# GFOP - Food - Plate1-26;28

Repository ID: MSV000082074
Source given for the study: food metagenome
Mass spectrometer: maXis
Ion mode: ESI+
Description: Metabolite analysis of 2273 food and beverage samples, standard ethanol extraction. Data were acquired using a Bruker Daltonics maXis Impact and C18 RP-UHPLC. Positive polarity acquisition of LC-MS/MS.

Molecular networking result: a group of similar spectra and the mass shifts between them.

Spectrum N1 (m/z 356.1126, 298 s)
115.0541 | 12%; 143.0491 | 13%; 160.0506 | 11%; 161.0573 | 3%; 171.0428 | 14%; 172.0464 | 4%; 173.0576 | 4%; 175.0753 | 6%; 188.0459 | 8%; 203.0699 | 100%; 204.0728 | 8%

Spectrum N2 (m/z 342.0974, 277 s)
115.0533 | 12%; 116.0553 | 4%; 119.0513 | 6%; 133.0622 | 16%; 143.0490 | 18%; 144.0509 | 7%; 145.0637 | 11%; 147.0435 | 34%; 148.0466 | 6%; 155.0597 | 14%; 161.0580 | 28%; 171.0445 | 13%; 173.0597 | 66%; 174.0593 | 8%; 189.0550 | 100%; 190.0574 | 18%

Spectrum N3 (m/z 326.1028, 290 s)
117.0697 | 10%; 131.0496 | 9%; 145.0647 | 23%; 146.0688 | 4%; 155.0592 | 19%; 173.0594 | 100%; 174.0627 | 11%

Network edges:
N2 - N3: 15.9945 (+O)
N1 - N3: 30.0098 (+CH2O)

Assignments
N3: C18H15NO5, seen as [M+H]+. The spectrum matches Avenanthramide O, O=C(C=CC=Cc1ccc(O)cc1)Nc1ccc(O)cc1C(=O)O (MSI level 2). Regioisomers cannot be ruled out by MS2.
N2: The ion is C18H16NO6+. Likely class: Benzene and substituted derivatives.
N1: Level 2: C19H17NO6 | [M+H]+ | COc1cc(C=CC=CC(=O)Nc2ccc(O)cc2C(=O)O)ccc1O
